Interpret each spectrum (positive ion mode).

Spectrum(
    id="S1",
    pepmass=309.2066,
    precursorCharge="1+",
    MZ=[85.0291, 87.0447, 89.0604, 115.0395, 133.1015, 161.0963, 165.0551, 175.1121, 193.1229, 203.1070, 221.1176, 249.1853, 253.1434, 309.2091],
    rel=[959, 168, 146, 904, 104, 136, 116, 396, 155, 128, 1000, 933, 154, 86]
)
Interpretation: Ion formula C18H29O4+; adduct and structure open. It comes off at 6.2 min.
Assigned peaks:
309.2091 C18H29O4+ (precursor)
253.1434 C14H21O4+
249.1853 C16H25O2+
221.1176 C13H17O3+
193.1229 C12H17O2+
175.1121 C12H15O+
165.0551 C9H9O3+
161.0963 C11H13O+
133.1015 C10H13+
115.0395 C5H7O3+
87.0447 C4H7O2+
85.0291 C4H5O2+

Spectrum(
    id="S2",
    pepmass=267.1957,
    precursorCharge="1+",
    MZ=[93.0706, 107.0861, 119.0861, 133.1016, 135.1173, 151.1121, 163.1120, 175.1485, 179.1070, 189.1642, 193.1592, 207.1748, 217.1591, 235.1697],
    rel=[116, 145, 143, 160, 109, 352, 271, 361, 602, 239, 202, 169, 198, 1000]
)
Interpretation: Ion C16H27O3+, likely [M+H]+ of C16H26O3; structure open. It comes off at 6.1 min.
Assigned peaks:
235.1697 C15H23O2+
217.1591 C15H21O+
207.1748 C14H23O+
193.1592 C13H21O+
189.1642 C14H21+
179.1070 C11H15O2+
175.1485 C13H19+
163.1120 C11H15O+
151.1121 C10H15O+
135.1173 C10H15+
133.1016 C10H13+
119.0861 C9H11+
107.0861 C8H11+
93.0706 C7H9+

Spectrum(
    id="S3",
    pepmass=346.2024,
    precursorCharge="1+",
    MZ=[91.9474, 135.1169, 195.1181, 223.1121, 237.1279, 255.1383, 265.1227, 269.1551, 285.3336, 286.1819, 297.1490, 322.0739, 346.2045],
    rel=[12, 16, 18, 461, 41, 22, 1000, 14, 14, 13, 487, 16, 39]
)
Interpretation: Ion C20H28NO4+, likely [M+NH4]+ of C20H24O4; structure open. It comes off at 6.3 min.
Assigned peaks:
346.2045 C20H28NO4+ (precursor)
297.1490 C19H21O3+
265.1227 C18H17O2+
237.1279 C17H17O+

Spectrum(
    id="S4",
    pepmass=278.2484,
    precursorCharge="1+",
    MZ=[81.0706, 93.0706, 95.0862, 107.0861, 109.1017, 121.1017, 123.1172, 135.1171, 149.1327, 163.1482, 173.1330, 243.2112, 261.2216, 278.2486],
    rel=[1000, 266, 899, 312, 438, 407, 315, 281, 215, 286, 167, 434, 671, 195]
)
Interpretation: Ion formula C18H32NO+; adduct and structure open. It comes off at 6.2 min.
Assigned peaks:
278.2486 C18H32NO+ (precursor)
261.2216 C18H29O+
243.2112 C18H27+
163.1482 C12H19+
149.1327 C11H17+
135.1171 C10H15+
123.1172 C9H15+
121.1017 C9H13+
109.1017 C8H13+
107.0861 C8H11+
95.0862 C7H11+
93.0706 C7H9+
81.0706 C6H9+

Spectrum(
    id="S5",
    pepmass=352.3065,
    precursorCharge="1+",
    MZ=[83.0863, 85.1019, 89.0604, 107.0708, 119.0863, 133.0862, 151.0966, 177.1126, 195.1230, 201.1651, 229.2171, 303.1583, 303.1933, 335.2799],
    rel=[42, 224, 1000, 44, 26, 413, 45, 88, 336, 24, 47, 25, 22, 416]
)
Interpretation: Ion C18H42NO5+, likely [M+NH4]+ of C18H38O5; structure open. Class: Organooxygen compounds. It comes off at 6.2 min.
Assigned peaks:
335.2799 C18H39O5+
195.1230 C8H19O5+
151.0966 C6H15O4+
107.0708 C4H11O3+
85.1019 C6H13+
83.0863 C6H11+
Structure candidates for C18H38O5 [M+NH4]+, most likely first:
0.37 2-[2-[2-(2-decoxyethoxy)ethoxy]ethoxy]ethanol, CCCCCCCCCCOCCOCCOCCOCCO
0.05 2-[2-[2-[2-(8-methylnonoxy)ethoxy]ethoxy]ethoxy]ethanol, CC(C)CCCCCCCOCCOCCOCCOCCO
0.58 something else

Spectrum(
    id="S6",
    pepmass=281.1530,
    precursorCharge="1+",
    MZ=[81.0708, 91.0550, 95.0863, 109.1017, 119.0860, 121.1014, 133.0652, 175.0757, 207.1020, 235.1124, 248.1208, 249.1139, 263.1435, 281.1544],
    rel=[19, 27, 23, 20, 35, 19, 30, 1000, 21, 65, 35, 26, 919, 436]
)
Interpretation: Ion C19H21O2+, likely [M+H]+ of C19H20O2; structure open. It comes off at 6.2 min.
Assigned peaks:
281.1544 C19H21O2+ (precursor)
263.1435 C19H19O+
235.1124 C17H15O+
175.0757 C11H11O2+

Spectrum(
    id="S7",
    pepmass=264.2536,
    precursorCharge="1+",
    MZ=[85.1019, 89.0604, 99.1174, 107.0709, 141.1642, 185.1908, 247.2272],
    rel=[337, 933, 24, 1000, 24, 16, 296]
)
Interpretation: Ion C14H34NO3+, likely [M+NH4]+ of C14H30O3; structure open. Class: Organooxygen compounds. It comes off at 6.2 min.
Assigned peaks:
247.2272 C14H31O3+
107.0709 C4H11O3+
85.1019 C6H13+
Structure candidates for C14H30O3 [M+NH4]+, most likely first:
0.30 2-(2-decoxyethoxy)ethanol, CCCCCCCCCCOCCOCCO
0.07 2-[2-(8-methylnonoxy)ethoxy]ethanol, CC(C)CCCCCCCOCCOCCO
0.63 something else

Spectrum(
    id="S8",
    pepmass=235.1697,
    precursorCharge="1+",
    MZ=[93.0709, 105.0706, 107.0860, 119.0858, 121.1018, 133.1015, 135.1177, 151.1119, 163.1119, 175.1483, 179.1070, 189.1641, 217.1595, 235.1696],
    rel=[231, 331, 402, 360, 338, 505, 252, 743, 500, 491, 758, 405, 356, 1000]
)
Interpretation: Ion formula C15H23O2+; adduct and structure open. It comes off at 6.2 min.
Assigned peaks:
235.1696 C15H23O2+ (precursor)
217.1595 C15H21O+
189.1641 C14H21+
179.1070 C11H15O2+
175.1483 C13H19+
163.1119 C11H15O+
151.1119 C10H15O+
135.1177 C10H15+
133.1015 C10H13+
121.1018 C9H13+
119.0858 C9H11+
107.0860 C8H11+
105.0706 C8H9+
93.0709 C7H9+

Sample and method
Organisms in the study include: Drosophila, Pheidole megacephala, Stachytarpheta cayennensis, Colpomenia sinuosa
MS platform: Q Exactive
Latitude and longitude as deposited: 21.63 N, 158.04 W
Material: seawater dissolved organic matter
Method: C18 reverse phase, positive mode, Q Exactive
Extract: methanol (100%)
Study: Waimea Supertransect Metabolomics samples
